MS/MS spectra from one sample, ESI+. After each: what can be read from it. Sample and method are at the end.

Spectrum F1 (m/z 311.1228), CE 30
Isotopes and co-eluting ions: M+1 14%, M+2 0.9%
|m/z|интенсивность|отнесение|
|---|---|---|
|165.0543|999|C9H9O3+|
|136.0755|719|C8H10NO+|
|182.0809|516|C9H12NO3+|
|162.0216|355||
|84.0448|234|C4H6NO+|
|130.0497|155|C5H8NO3+|
|202.0861|117|C12H12NO2+|
|248.0913|98|C13H14NO4+ (loss of CH5NO2)|
|123.0440|91|C7H7O2+|
|147.0437|80|C9H7O2+|
|294.0963|79||
|292.1171|67||
|120.0807|61||
|166.0580|58||
|264.1221|54||
|74.0064|49||
|119.0491|48|C8H7O+|
|116.0164|44||
|148.0060|43||
|137.0791|33||
|132.0806|33||
|223.0209|32||
|293.1187|32||
|164.0373|32||
|166.0856|31||
|183.0845|27||
|177.9994|24||
|311.1234|23|C14H19N2O6+ (precursor)|
Assignment: Formula C14H18N2O6, ion [M+H]+. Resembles Glutamyltyrosine (NC(CCC(=O)NC(Cc1ccc(O)cc1)C(=O)O)C(=O)O) but not peak for peak; possibly an isomer. RT 5.9 min.

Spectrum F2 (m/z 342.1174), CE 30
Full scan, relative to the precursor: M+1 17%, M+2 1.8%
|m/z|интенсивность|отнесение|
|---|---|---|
|306.0966|999|C15H16NO6+ (loss of 2 H2O)|
|278.1019|975|C14H16NO5+ (loss of CH2O2 + H2O)|
|324.1071|470|C15H18NO7+ (loss of H2O)|
|120.0807|448|C8H10N+|
|260.0911|223|C14H14NO4+ (loss of CH6O4)|
|296.1121|223|C14H18NO6+ (loss of CH2O2)|
|130.0649|149|C9H8N+|
|307.1005|122||
|144.0806|117|C10H10N+|
|166.0861|108|C9H12NO2+|
|279.1050|100||
|97.0286|95|C5H5O2+|
|162.0911|88|C10H12NO+|
|198.0913|83|C13H12NO+|
|301.1405|82||
|156.0806|79|C11H10N+|
|70.0657|69||
|132.0806|62|C9H10N+|
|325.1112|60||
|244.0968|52|C14H14NO3+ (loss of CH6O5)|
|192.0318|49||
|242.0811|45|C14H12NO3+|
|208.0964|44|C11H14NO3+|
|131.0487|40|C9H7O+|
|214.0856|39|C13H12NO2+|
|216.1015|38|C13H14NO2+|
|185.0833|35||
|288.0861|35|C15H14NO5+ (loss of 3 H2O)|
Assignment: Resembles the [M+H]+ spectrum of a known compound (O=CC(NC(Cc1ccccc1)C(=O)O)C(O)C(O)C(O)CO, m/z 328.1391); the precursor differs by +O -H2. Ion C15H20NO8+, neutral C15H19NO8. The scaffold is a hypothesis. RT 6.0 min.

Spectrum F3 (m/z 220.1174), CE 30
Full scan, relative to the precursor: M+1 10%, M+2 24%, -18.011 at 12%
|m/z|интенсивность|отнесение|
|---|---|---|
|90.0552|999|C3H8NO2+|
|202.1070|320|C9H16NO4+ (loss of H2O)|
|220.1173|246|C9H18NO5+ (precursor)|
|184.0965|244|C9H14NO3+ (loss of 2 H2O)|
|116.0342|164|C4H6NO3+ (*C(=O)NCCC(=O)O)|
|103.0755|97|C5H11O2+ (*C(O)C(C)(C)CO)|
|124.0755|71|C7H10NO+ (loss of C2H8O4)|
|72.0449|70|C3H6NO+|
|203.1010|58||
|142.0860|58|C7H12NO2+ (loss of C2H6O3)|
|85.0651|56|C5H9O+|
|98.0238|45|C4H4NO2+|
|175.0862|44||
|174.1122|35|C8H16NO3+ (loss of CH2O2)|
|104.1071|34||
|69.0704|33|C5H9+|
|95.0493|30|C6H7O+|
|160.0966|24|C7H14NO3+ (*CNC(=O)C(O)C(C)(C)CO)|
|87.0808|24|C5H11O+|
|166.0856|23|C9H12NO2+ (loss of 3 H2O)|
|100.0395|23|C4H6NO2+|
Assignment: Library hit: pantothenic acid; C9H17NO5; [M+H]+; O=C(O)CCNC(=O)C(O)C(C)(C)CO. Compound class: Organic oxygen compounds / Organooxygen compounds. RT 6.0 min.

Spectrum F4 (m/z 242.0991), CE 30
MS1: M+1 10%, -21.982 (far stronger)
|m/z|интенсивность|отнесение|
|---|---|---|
|242.0995|999|C9H17NNaO5+ (precursor)|
|112.0369|121|C3H7NNaO2+|
|224.0890|119|C9H15NNaO4+ (loss of H2O)|
|153.0520|88|C6H10NaO3+ (loss of C3H7NO2)|
|86.0968|20||
|184.0430|16||
|197.1278|15||
|194.0782|12|C8H13NNaO3+ (loss of CH4O2)|
|84.0448|11||
|171.0627|10|C6H12NaO4+ (loss of C3H5NO)|
|84.0811|10||
|195.0216|9||
|70.0657|8||
|225.0916|8||
Assignment: Putatively pantothenic acid (C9H17NO5, [M+Na]+): C(O)(C(=O)NCCC(=O)O)C(C)(C)CO. Class: Organooxygen compounds. RT 6.0 min.

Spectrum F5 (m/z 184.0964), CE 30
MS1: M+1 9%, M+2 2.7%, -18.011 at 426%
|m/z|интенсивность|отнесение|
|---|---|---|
|184.0964|999|C9H14NO3+ (precursor)|
|124.0756|646|C7H10NO+ (loss of C2H4O2)|
|102.0915|528|C5H12NO+ (loss of C4H2O2)|
|166.0859|176|C9H12NO2+ (loss of H2O)|
|142.0861|148|C7H12NO2+ (loss of C2H2O)|
|95.0494|134|C6H7O+ (loss of C3H7NO2)|
|86.0968|89|C5H12N+ (loss of C4H2O3)|
|131.9741|86||
|84.9600|82||
|113.9637|76||
|149.0707|74||
|167.0806|63||
|117.9798|54||
|113.0600|52|C6H9O2+ (loss of C3H5NO)|
|69.0339|45|C4H5O+|
|98.0601|38|C5H8NO+ (loss of C4H6O2)|
|67.0548|37|C5H7+|
|123.0440|36|C7H7O2+ (loss of C2H7NO)|
|159.9688|36||
|138.1022|35||
|69.0704|35|C5H9+|
|132.9663|34||
|144.0653|32|C6H10NO3+ (loss of C3H4)|
|131.0698|32|C6H11O3+ (loss of C3H3N)|
|143.9964|32||
|137.0703|32||
|70.0656|32|C4H8N+|
|132.9760|31||
Assignment: The ion is C9H14NO3+. Estimated probability 0.98. RT 6.1 min.

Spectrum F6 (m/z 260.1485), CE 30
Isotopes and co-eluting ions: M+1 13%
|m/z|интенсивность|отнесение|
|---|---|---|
|214.1434|999|C11H20NO3+ (loss of CH2O2)|
|196.1326|137|C11H18NO2+ (loss of CH2O2 + H2O)|
|86.0968|120|C5H12N+|
|260.1494|110|C12H22NO5+ (precursor)|
|128.0704|91|C6H10NO2+|
|215.1467|66||
|132.1020|53|C6H14NO2+|
|242.1403|46||
|185.1532|41|C11H21O2+ (loss of CHNO3)|
|140.0706|33||
|127.0626|33||
|213.9853|31||
|84.0813|29||
|69.0705|27||
|70.0656|24||
|214.0716|24||
Assignment: C12H22NO5+; most likely C12H21NO5 as [M+H]+. No structure assigned. Class: Carboxylic acids and derivatives. Estimated probability 0.98. RT 6.1 min.

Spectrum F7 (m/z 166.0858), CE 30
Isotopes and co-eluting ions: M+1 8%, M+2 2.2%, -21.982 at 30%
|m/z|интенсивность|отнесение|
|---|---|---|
|120.0807|999|C8H10N+ (loss of CH2O2)|
|149.0231|83||
|166.0859|76|C9H12NO2+ (precursor)|
|84.9601|56||
|121.0841|51||
|131.0489|39|C9H7O+ (loss of H2O + NH3)|
|137.0596|21||
Assignment: C9H11NO2, seen as [M+H]+. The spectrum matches Phenylalanine, NC(Cc1ccccc1)C(=O)O (MSI level 2). (Organic acids and derivatives > Carboxylic acids and derivatives). RT 6.2 min.

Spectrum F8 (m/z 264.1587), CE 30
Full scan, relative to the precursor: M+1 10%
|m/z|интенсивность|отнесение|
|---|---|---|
|264.1589|999|C15H22NO3+ (precursor)|
|205.0856|450|C12H13O3+ (loss of C3H9N)|
|187.0753|376|C12H11O2+ (loss of C3H11NO)|
|60.0815|316|C3H10N+|
|159.0802|279|C11H11O+|
|161.0958|172|C11H13O+|
|58.0658|124|C3H8N+|
|137.0594|108|C8H9O2+|
|121.0646|85|C8H9O+|
|122.0712|43||
|206.0890|41||
|70.0656|34|C4H8N+|
|84.0810|18||
|160.0838|16||
|131.0852|16||
|86.0969|16||
|225.0416|16||
|188.0783|16||
|177.0904|14||
|95.0860|12||
|120.0813|11||
|218.0474|11||
|72.0814|11||
|149.0237|10||
|152.8902|9||
Assignment: The ion is C15H22NO3+. Estimated probability 1.00. RT 6.4 min.

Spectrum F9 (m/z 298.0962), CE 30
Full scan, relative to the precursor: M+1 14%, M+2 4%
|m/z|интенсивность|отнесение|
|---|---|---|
|136.0615|999|C5H6N5+ protonated adenine|
|137.0660|29||
|61.0113|28|C2H5S+|
|145.0315|27|C6H9O2S+|
Assignment: Neutral formula C11H15N5O3S ([M+H]+); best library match 5'-methylthioadenosine, SMILES CSCC1OC(n2cnc3c(N)ncnc32)C(O)C1O. Compound class: Nucleosides, nucleotides, and analogues / 5-deoxyribonucleosides. RT 6.5 min.

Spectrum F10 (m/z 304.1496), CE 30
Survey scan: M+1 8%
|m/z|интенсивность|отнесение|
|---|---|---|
|86.0968|999|C5H12N+|
|70.0657|637|C4H8N+|
|132.1017|592|C6H14NO2+|
|145.0606|392|C5H9N2O3+|
|143.1177|378|C7H15N2O+|
|127.0502|247|C5H7N2O2+|
|240.1337|240|C11H18N3O3+ (loss of CH2O2 + H2O)|
|173.0554|230|C6H9N2O4+|
|70.0293|192|C3H4NO+|
|189.1229|178|C8H17N2O3+|
|172.0711|135|C6H10N3O3+|
|126.0551|63|C6H8NO2+|
|116.0705|56|C5H10NO2+|
|99.0557|36||
|203.1503|36||
|100.0394|34||
|226.8928|34||
|171.1127|33||
|117.0661|31||
|98.0599|28||
|253.8811|28||
|84.0448|27||
|155.0452|26||
|183.1484|25||
|69.0704|24||
|133.1050|24||
|88.0399|22||
|141.1019|21||
Assignment: C12H22N3O6+; most likely C12H21N3O6 as [M+H]+. No structure assigned. Estimated probability 0.96. RT 6.5 min.
Possible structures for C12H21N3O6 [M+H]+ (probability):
- 16% Asp-Gly-Leu, CC(C)CC(NC(=O)CNC(=O)C(N)CC(=O)O)C(=O)O
- 9% Asp-Gly-Ile, CCC(C)C(NC(=O)CNC(=O)C(N)CC(=O)O)C(=O)O
- 75% not listed

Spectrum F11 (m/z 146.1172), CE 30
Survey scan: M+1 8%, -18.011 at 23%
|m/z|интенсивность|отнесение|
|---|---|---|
|86.0968|999|C5H12N+ (loss of C2H4O2)|
|118.0651|78||
|99.0443|62||
|146.1173|54|C7H16NO2+ (precursor)|
|100.0758|52|C5H10NO+ (loss of C2H6O)|
|69.0704|51|C5H9+ (loss of C2H7NO2)|
|87.1001|44||
|84.0812|41|C5H10N+ (loss of C2H6O2)|
|128.0705|32||
|100.0476|27||
|82.0656|26||
|71.0496|26||
|130.0860|25||
|100.1124|23||
|81.0338|22||
|100.0218|21||
|55.0550|21||
|127.0388|21||
|98.0604|20||
Assignment: The ion is C7H16NO2+. Estimated probability 1.00. RT 6.5 min.

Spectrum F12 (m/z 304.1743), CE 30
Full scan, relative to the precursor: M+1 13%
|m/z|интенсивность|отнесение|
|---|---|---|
|304.1748|999|C14H26NO6+ (precursor)|
|85.0288|839|C4H5O2+|
|143.0700|634|C7H11O3+|
|125.0596|563|C7H9O2+|
|227.0908|472|C11H15O5+ (loss of C3H11NO)|
|161.0805|385|C7H13O4+|
|60.0814|311|C3H10N+|
|245.1014|306|C11H17O6+ (loss of C3H9N)|
|86.0968|142|C5H12N+|
|115.0753|88|C6H11O2+|
|144.1017|86|C7H14NO2+|
|132.1017|81|C6H14NO2+|
|143.1173|49||
|145.0604|48||
|173.0554|38||
|70.0656|37|C4H8N+|
|127.0502|37||
|228.0944|37||
|240.1342|36||
|97.0649|34|C6H9O+|
|144.0741|32||
|189.1230|29||
|86.0319|28||
|126.0628|28||
|199.0969|27||
|246.1053|26||
|70.0294|23||
|69.0703|23||
Assignment: Fragments are those of a acylcarnitine. Mass fits CAR 7:1;O2, C14H25NO6, as [M+H]+. RT 6.5 min.

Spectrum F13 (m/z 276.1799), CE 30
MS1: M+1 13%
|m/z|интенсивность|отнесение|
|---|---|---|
|85.0288|999|C4H5O2+|
|276.1801|619|C13H26NO5+ (precursor)|
|145.0493|186|C6H9O4+|
|60.0815|165|C3H10N+|
|115.0754|116|C6H11O2+|
|217.1066|110|C10H17O5+ (loss of C3H9N)|
|103.0391|102|C4H7O3+|
|97.0650|70|C6H9O+|
|69.0704|55|C5H9+|
|199.0961|54|C10H15O4+ (loss of C3H11NO)|
|144.1017|47|C7H14NO2+|
|126.1277|26||
|86.0320|25||
Assignment: [M+H]+ of CAR 6:0;O, C13H25NO5 (rule-based lipid annotation). RT 6.5 min.

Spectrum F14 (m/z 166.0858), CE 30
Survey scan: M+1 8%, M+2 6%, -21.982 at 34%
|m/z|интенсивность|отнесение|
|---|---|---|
|120.0807|999|C8H10N+ (loss of CH2O2)|
|149.0231|120||
|166.0862|82|C9H12NO2+ (precursor)|
|84.9600|78||
|121.0840|45||
|131.0489|36|C9H7O+ (loss of H2O + NH3)|
|142.9667|34||
Assignment: [M+H]+, C9H11NO2, OC(=O)C(N)Cc1ccccc1, Phenylalanine [level 2]. RT 6.6 min.

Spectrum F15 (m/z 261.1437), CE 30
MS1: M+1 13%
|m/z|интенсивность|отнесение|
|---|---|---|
|86.0968|999|C5H12N+|
|132.1017|588|C6H14NO2+|
|84.0447|227|C4H6NO+|
|198.1121|195|C10H16NO3+ (loss of CH5NO2)|
|130.0497|165|C5H8NO3+|
|244.1174|122|C11H18NO5+ (loss of NH3)|
|170.1173|35|C9H16NO2+ (loss of C2H5NO3)|
|202.0530|34||
|87.0999|24||
|133.1053|20||
Assignment: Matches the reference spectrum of gamma-Glutamylleucine. Formula C11H20N2O5, ion [M+H]+, structure CC(C)CC(N=C(O)CCC(N)C(=O)O)C(=O)O. Regioisomers cannot be ruled out by MS2. RT 6.6 min.

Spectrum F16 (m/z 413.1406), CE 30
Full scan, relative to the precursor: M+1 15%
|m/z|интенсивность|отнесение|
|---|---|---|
|136.0616|999|C5H6N5+ protonated adenine|
|162.0408|859||
|281.0989|545||
|120.0655|225|C4H10NO3+ (*NC(C(=O)O)C(C)O)|
|282.1014|38||
|163.0450|34||
|137.0660|30||
|70.0657|22||
Assignment: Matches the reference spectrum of N6-Threonylcarbamoyladenosine. Formula C15H20N6O8, ion [M+H]+, structure CC(O)C(NC(=O)Nc1ncnc2c1ncn2C1OC(CO)C(O)C1O)C(=O)O. RT 6.6 min.

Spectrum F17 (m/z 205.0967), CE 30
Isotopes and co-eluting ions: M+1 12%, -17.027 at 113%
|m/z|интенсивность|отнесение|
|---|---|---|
|188.0703|999|C11H10NO2+ (loss of NH3)|
|146.0598|537|C9H8NO+ (loss of C2H5NO)|
|144.0805|83|C10H10N+ (loss of CH3NO2)|
|159.0914|70|C10H11N2+ (loss of CH2O2)|
|189.0737|68||
|149.0230|34||
|132.0807|34|C9H10N+ (loss of C2H3NO2)|
|147.0634|27||
|170.0597|27|C11H8NO+ (loss of H2O + NH3)|
|118.0651|22|C8H8N+ (loss of C3H5NO2)|
|178.0494|21||
Assignment: Putatively Tryptophan (C11H12N2O2, [M+H]+): NC(Cc1c[nH]c2ccccc12)C(=O)O Ambiguous: O=C(O)CNCc1c[nH]c2ccccc12 fits too. Belongs to Organoheterocyclic compounds / Indoles and derivatives. RT 6.7 min.

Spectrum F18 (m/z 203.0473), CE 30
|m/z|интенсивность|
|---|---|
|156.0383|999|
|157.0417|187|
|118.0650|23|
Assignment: No confident match or formula. RT 6.7 min.

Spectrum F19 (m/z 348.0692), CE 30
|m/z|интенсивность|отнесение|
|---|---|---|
|136.0616|999|C5H6N5+|
|97.0286|50|C5H5O2+|
|102.0916|23||
Assignment: adenosine 5'-monophosphate, Nc1ncnc2c1ncn2C1OC(COP(=O)(O)O)C(O)C1O or a close isomer (C10H14N5O7P, [M+H]+). Class: Purine nucleotides. Estimated probability 0.93. RT 6.8 min.
Possible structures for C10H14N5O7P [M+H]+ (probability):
- 39% adenosine 5'-monophosphate, Nc1ncnc2c1ncn2C1OC(COP(=O)(O)O)C(O)C1O
- 5% 2'-Adenylic acid, Nc1ncnc2c1ncn2C1OC(CO)C(O)C1OP(=O)(O)O
- 4% 3'-AMP, Nc1ncnc2c1ncn2C1OC(CO)C(OP(=O)(O)O)C1O
- 3% 7-(5-O-phosphono-ribofuranosyl)-7H-purin-2-amine, N=c1nc2ncn(C3OC(COP(=O)(O)O)C(O)C3O)c2c[nH]1
- 49% not listed

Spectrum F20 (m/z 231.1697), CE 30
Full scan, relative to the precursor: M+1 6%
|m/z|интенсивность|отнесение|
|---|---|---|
|72.0813|999|C4H10N+|
|214.1436|200|C11H20NO3+ (loss of NH3)|
|174.1278|93||
|86.0969|92|C5H12N+|
|72.0448|75|C3H6NO+|
|132.1019|74|C6H14NO2+ (loss of C5H9NO)|
|100.0764|46|C5H10NO+|
|184.0974|44||
|137.0598|44||
|55.0551|39||
|231.1712|37|C11H23N2O3+ (precursor)|
|157.1228|36||
Assignment: C11H23N2O3+; most likely C11H22N2O3 as [M+H]+. No structure assigned. Class: Carboxylic acids and derivatives. Estimated probability 0.96. RT 6.9 min.
Possible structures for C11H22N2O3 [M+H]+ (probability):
- 15% Valylleucine, CC(C)CC(NC(=O)C(N)C(C)C)C(=O)O
- 9% ValylIsoleucine, CCC(C)C(NC(=O)C(N)C(C)C)C(=O)O
- 76% not listed

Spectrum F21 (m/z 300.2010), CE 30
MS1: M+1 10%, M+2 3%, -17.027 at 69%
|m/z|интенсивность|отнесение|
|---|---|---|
|89.0601|999|C4H9O2+ (*CCOCCO)|
|133.0858|521|C6H13O3+ (*CCOCCOCCO)|
|177.1119|109||
|283.1752|78|C12H27O7+ (loss of NH3)|
|107.0704|65|C4H11O3+ (*OCCOCCO)|
|70.0656|30||
|239.1481|27||
|90.0633|24||
|130.0862|23||
|134.0889|23||
|202.1073|22||
Assignment: Best structure, with high confidence: Hexaethylene glycol, OCCOCCOCCOCCOCCOCCO (C12H26O7, [M+NH4]+). Class: Organooxygen compounds. Estimated probability 0.93. RT 6.9 min.
Possible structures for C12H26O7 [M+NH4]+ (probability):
- 93% Hexaethylene glycol, OCCOCCOCCOCCOCCOCCO
- 7% not listed

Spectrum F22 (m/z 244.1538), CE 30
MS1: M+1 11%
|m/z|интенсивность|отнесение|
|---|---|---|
|85.0288|999|C4H5O2+|
|185.0806|297|C9H13O4+ (loss of C3H9N)|
|83.0495|178|C5H7O+|
|244.1540|163|C12H22NO4+ (precursor)|
|101.0600|52|C5H9O2+|
|60.0815|49|C3H10N+|
|113.0347|29||
Assignment: CAR 5:1, C12H22NO4, [M]+ (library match). Belongs to acylcarnitine. RT 7.0 min.

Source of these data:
Organism or sample type: Mus musculus
MS platform: Thermo Q Exactive Orbitrap
Study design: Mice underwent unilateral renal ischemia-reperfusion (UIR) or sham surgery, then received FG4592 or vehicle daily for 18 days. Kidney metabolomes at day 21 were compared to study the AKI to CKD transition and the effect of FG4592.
This injection: treatment: unilateral ischemia-reperfusion (UIR); method: positive mode; material: kidney; time: day 21 after surgery; strain: C57BL/6
Title: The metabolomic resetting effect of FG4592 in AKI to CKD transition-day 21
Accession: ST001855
